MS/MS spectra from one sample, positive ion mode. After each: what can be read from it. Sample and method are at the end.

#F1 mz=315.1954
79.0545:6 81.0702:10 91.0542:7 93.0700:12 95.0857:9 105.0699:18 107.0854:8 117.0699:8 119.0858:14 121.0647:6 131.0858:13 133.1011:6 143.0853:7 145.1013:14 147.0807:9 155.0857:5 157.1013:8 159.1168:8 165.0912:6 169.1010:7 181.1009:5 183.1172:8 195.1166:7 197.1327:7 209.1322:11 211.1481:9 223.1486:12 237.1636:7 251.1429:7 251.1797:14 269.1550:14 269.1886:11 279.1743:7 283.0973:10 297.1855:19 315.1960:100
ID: The ion is C20H27O3+. Estimated probability 1.00. Retention 4.5 min.
Annotated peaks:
315.1960 C20H27O3+ (precursor)
297.1855 C20H25O2+ (H2O lost)
279.1743 C20H23O+ (2 H2O lost)
251.1797 C19H23+ (CH2O2 + H2O lost)
251.1429 C18H19O+ (C2H8O2 lost)
237.1636 C18H21+ (C2H6O3 lost)
223.1486 C17H19+ (C3H8O3 lost)
211.1481 C16H19+
209.1322 C16H17+
197.1327 C15H17+
195.1166 C15H15+
183.1172 C14H15+
181.1009 C14H13+
169.1010 C13H13+
165.0912 C10H13O2+
159.1168 C12H15+
157.1013 C12H13+
155.0857 C12H11+
147.0807 C10H11O+
145.1013 C11H13+
143.0853 C11H11+
133.1011 C10H13+
131.0858 C10H11+
121.0647 C8H9O+
119.0858 C9H11+
117.0699 C9H9+
107.0854 C8H11+
105.0699 C8H9+
95.0857 C7H11+
93.0700 C7H9+
91.0542 C7H7+
81.0702 C6H9+
79.0545 C6H7+

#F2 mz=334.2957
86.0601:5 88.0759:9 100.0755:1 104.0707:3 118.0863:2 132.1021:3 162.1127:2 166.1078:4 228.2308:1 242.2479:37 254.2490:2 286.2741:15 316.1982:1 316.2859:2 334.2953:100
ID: Ion C18H40NO4+, likely [M+H]+ of C18H39NO4; structure open. Class: Organonitrogen compounds. Estimated probability 0.93. Retention 4.8 min.
Annotated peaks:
334.2953 C18H40NO4+ (precursor)
316.2859 C18H38NO3+ (H2O lost)
286.2741 C17H36NO2+ (CH4O2 lost)
254.2490 C16H32NO+ (C2H8O3 lost)
242.2479 C15H32NO+ (C3H8O3 lost)
166.1078 C6H16NO4+
162.1127 C7H16NO3+
132.1021 C6H14NO2+
118.0863 C5H12NO2+
104.0707 C4H10NO2+
88.0759 C4H10NO+
86.0601 C4H8NO+
Chance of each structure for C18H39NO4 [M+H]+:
CCCCCCCCCCCC[N+]([O-])(CCO)CCOCCO (in silico): 12%
3-[2,3-dihydroxypropyl(dodecyl)amino]propane-1,2-diol, CCCCCCCCCCCCN(CC(O)CO)CC(O)CO: 11%
other: 77%

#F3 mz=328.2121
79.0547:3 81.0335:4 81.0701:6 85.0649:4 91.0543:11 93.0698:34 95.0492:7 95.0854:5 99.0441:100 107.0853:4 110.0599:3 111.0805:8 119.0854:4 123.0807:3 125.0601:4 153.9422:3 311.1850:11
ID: The ion is C17H30NO5+. Class: Carboxylic acids and derivatives. Estimated probability 1.00. Retention 4.8 min.
Annotated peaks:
311.1850 C17H27O5+ (NH3 lost)
125.0601 C7H9O2+
119.0854 C9H11+
111.0805 C7H11O+
107.0853 C8H11+
99.0441 C5H7O2+
95.0854 C7H11+
95.0492 C6H7O+
93.0698 C7H9+
91.0543 C7H7+
85.0649 C5H9O+
81.0701 C6H9+
81.0335 C5H5O+

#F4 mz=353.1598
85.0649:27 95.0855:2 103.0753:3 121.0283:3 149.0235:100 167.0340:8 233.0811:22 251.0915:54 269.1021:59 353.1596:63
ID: The ion is C18H25O7+. Class: Benzene and substituted derivatives. Estimated probability 0.97. Retention 5.2 min.
Annotated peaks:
353.1596 C18H25O7+ (precursor)
269.1021 C13H17O6+ (C5H8O lost)
251.0915 C13H15O5+
233.0811 C13H13O4+
167.0340 C8H7O4+
149.0235 C8H5O3+
85.0649 C5H9O+

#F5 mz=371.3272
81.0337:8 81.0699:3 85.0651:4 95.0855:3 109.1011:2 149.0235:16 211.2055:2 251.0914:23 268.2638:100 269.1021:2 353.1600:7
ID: The ion is C21H43N2O3+. Class: Carboxylic acids and derivatives. Estimated probability 1.00. Retention 5.2 min.
Annotated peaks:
268.2638 C17H34NO+
85.0651 C5H9O+
81.0337 C5H5O+

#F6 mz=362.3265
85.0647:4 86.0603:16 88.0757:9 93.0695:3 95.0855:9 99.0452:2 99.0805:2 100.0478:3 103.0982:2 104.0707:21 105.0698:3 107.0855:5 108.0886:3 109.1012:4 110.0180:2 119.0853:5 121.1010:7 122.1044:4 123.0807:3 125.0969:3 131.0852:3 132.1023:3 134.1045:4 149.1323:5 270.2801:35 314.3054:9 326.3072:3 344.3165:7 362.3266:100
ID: Best ion formula, uncertain: C20H44NO4+. Estimated probability 0.83. Retention 5.4 min.
Annotated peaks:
362.3266 C20H44NO4+ (precursor)
344.3165 C20H42NO3+ (H2O lost)
314.3054 C19H40NO2+ (CH4O2 lost)
270.2801 C17H36NO+ (C3H8O3 lost)
149.1323 C11H17+
132.1023 C6H14NO2+
131.0852 C10H11+
125.0969 C8H13O+
123.0807 C8H11O+
121.1010 C9H13+
119.0853 C9H11+
109.1012 C8H13+
107.0855 C8H11+
105.0698 C8H9+
104.0707 C4H10NO2+
99.0805 C6H11O+
95.0855 C7H11+
93.0695 C7H9+
88.0757 C4H10NO+
86.0603 C4H8NO+
85.0647 C5H9O+

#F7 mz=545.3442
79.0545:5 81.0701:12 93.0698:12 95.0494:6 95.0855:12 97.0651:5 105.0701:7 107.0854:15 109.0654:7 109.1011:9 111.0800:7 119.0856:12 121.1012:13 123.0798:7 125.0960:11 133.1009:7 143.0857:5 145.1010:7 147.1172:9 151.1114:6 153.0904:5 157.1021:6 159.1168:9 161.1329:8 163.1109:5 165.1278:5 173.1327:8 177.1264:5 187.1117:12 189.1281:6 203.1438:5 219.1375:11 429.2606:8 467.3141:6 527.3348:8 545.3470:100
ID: Ion C30H50NaO7+, likely [M+Na]+ of C30H50O7; structure open. Estimated probability 0.90. Retention 5.8 min.
Annotated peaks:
545.3470 C30H50NaO7+ (precursor)
527.3348 C30H48NaO6+ (H2O lost)
429.2606 C24H38NaO5+
219.1375 C14H19O2+
203.1438 C14H19O+
189.1281 C13H17O+
187.1117 C13H15O+
173.1327 C13H17+
165.1278 C11H17O+
163.1109 C11H15O+
161.1329 C12H17+
159.1168 C12H15+
157.1021 C12H13+
153.0904 C9H13O2+
151.1114 C10H15O+
147.1172 C11H15+
145.1010 C11H13+
143.0857 C11H11+
133.1009 C10H13+
125.0960 C8H13O+
123.0798 C8H11O+
121.1012 C9H13+
119.0856 C9H11+
111.0800 C7H11O+
109.1011 C8H13+
109.0654 C7H9O+
107.0854 C8H11+
105.0701 C8H9+
97.0651 C6H9O+
95.0855 C7H11+
95.0494 C6H7O+
93.0698 C7H9+
81.0701 C6H9+
79.0545 C6H7+

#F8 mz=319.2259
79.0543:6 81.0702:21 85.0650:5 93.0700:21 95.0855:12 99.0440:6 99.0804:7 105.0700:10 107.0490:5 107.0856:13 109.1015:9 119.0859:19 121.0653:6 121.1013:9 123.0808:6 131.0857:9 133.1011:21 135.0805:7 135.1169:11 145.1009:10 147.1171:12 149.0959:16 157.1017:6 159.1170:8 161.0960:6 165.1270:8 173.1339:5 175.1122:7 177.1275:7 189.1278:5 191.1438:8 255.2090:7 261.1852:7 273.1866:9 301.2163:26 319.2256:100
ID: The ion is C20H31O3+. Estimated probability 0.97. Retention 5.9 min.
Annotated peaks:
319.2256 C20H31O3+ (precursor)
301.2163 C20H29O2+ (H2O lost)
261.1852 C17H25O2+ (C3H6O lost)
191.1438 C13H19O+
189.1278 C13H17O+
177.1275 C12H17O+
175.1122 C12H15O+
165.1270 C11H17O+
161.0960 C11H13O+
159.1170 C12H15+
157.1017 C12H13+
149.0959 C10H13O+
147.1171 C11H15+
145.1009 C11H13+
135.1169 C10H15+
135.0805 C9H11O+
133.1011 C10H13+
131.0857 C10H11+
123.0808 C8H11O+
121.1013 C9H13+
121.0653 C8H9O+
119.0859 C9H11+
109.1015 C8H13+
107.0856 C8H11+
107.0490 C7H7O+
105.0700 C8H9+
99.0804 C6H11O+
99.0440 C5H7O2+
95.0855 C7H11+
93.0700 C7H9+
85.0650 C5H9O+
81.0702 C6H9+
79.0543 C6H7+

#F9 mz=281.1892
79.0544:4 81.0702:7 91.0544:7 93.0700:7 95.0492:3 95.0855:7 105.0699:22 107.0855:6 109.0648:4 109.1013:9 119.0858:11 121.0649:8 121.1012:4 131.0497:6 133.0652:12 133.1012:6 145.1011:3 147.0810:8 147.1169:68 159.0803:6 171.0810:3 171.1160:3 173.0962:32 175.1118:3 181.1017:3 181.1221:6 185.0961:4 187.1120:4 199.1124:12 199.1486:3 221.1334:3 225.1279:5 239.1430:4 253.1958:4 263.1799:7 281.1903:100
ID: The ion is C20H25O+. Estimated probability 0.99. Retention 6.1 min.
Annotated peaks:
281.1903 C20H25O+ (precursor)
263.1799 C20H23+ (H2O lost)
253.1958 C19H25+ (CO lost)
239.1430 C17H19O+ (C3H6 lost)
225.1279 C16H17O+ (C4H8 lost)
221.1334 C17H17+ (C3H8O lost)
199.1486 C15H19+ (C5H6O lost)
199.1124 C14H15O+ (C6H10 lost)
187.1120 C13H15O+ (C7H10 lost)
185.0961 C13H13O+ (C7H12 lost)
181.1017 C14H13+
175.1118 C12H15O+
173.0962 C12H13O+
171.1160 C13H15+
159.0803 C11H11O+
147.1169 C11H15+
147.0810 C10H11O+
145.1011 C11H13+
133.1012 C10H13+
133.0652 C9H9O+
131.0497 C9H7O+
121.1012 C9H13+
121.0649 C8H9O+
119.0858 C9H11+
109.1013 C8H13+
109.0648 C7H9O+
107.0855 C8H11+
105.0699 C8H9+
95.0855 C7H11+
95.0492 C6H7O+
93.0700 C7H9+
91.0544 C7H7+
81.0702 C6H9+
79.0544 C6H7+
Chance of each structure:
CC12CCc3occc3C1CCC13CC(C=O)C(CCC12)C3 as [M+H-H2O]+: 13%
Cafestol, CC12CCc3occc3C1CCC13CC(CCC12)C(O)(CO)C3 as [M+H-2H2O]+: 8%
CC12C=Cc3occc3C1CCC1(C)C3C(CO)C3CCC21 as [M+H-H2O]+: 4%
other: 75%

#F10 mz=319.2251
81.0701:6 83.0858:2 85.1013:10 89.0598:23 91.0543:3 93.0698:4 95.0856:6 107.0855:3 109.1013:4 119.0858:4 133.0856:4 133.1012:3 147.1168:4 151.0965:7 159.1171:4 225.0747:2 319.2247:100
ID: The ion is C18H32NaO3+. This ion alone may not settle the call. Estimated probability 0.97. Retention 6.4 min.
Annotated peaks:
319.2247 C18H32NaO3+ (precursor)
159.1171 C12H15+
147.1168 C11H15+
133.1012 C10H13+
119.0858 C9H11+
109.1013 C8H13+
107.0855 C8H11+
95.0856 C7H11+
93.0698 C7H9+
91.0543 C7H7+
85.1013 C6H13+
83.0858 C6H11+
81.0701 C6H9+

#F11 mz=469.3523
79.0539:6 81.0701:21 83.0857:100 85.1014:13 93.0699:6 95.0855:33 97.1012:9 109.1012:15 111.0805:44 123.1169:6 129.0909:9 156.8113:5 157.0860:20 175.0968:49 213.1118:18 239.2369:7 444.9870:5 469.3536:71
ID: Best ion formula, uncertain: C27H49O6+. Estimated probability 0.88. Retention 7.6 min.
Annotated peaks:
469.3536 C27H49O6+ (precursor)
239.2369 C16H31O+
213.1118 C11H17O4+
175.0968 C8H15O4+
157.0860 C8H13O3+
129.0909 C7H13O2+
123.1169 C9H15+
111.0805 C7H11O+
109.1012 C8H13+
97.1012 C7H13+
95.0855 C7H11+
93.0699 C7H9+
85.1014 C6H13+
83.0857 C6H11+
81.0701 C6H9+
79.0539 C6H7+

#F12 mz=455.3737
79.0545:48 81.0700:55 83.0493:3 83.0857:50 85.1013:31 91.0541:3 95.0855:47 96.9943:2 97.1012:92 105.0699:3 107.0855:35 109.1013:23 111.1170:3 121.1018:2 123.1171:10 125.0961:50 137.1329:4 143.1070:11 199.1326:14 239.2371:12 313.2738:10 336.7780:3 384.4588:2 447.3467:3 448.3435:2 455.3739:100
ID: Best ion formula, uncertain: C27H51O5+. This ion alone may not settle the call. Estimated probability 0.87. Retention 7.8 min.
Annotated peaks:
455.3739 C27H51O5+ (precursor)
313.2738 C19H37O3+
239.2371 C16H31O+
199.1326 C11H19O3+
143.1070 C8H15O2+
137.1329 C10H17+
125.0961 C8H13O+
123.1171 C9H15+
109.1013 C8H13+
107.0855 C8H11+
97.1012 C7H13+
95.0855 C7H11+
85.1013 C6H13+
83.0857 C6H11+
81.0700 C6H9+
79.0545 C6H7+

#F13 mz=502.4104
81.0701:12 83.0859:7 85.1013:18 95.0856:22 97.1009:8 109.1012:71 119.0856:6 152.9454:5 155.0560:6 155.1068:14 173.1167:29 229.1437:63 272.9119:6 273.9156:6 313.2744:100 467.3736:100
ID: The ion is C28H56NO6+. Class: Glycerolipids. Estimated probability 1.00. Retention 8.1 min.
Annotated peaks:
467.3736 C28H51O5+ (H2O + NH3 lost)
313.2744 C19H37O3+
229.1437 C12H21O4+
173.1167 C9H17O3+
155.1068 C9H15O2+
155.0560 C4H11O6+
119.0856 C9H11+
109.1012 C8H13+
97.1009 C7H13+
95.0856 C7H11+
85.1013 C6H13+
83.0859 C6H11+
81.0701 C6H9+

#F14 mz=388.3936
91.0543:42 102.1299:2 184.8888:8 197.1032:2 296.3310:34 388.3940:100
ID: [M]+ of C27H50N: N-Benzyldimethylstearyl ammonium, CCCCCCCCCCCCCCCCCC[N+](C)(C)Cc1ccccc1, or an isomer much like it. Class: Benzene and substituted derivatives. Estimated probability 0.94. Retention 9.7 min.
Annotated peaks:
388.3940 C27H50N+ (precursor)
296.3310 C20H42N+ (C7H8 lost)
91.0543 C7H7+
Chance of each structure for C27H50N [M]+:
N-Benzyldimethylstearyl ammonium, CCCCCCCCCCCCCCCCCC[N+](C)(C)Cc1ccccc1: 94%
other: 6%

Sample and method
Source given for the study: Homo sapiens
Acquired on: Q Exactive
Preparation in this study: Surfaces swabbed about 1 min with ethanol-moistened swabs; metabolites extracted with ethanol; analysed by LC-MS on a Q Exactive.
Extract: ethanol
Setting: house
Material: surface swab
Data set: Homechem LCMS data
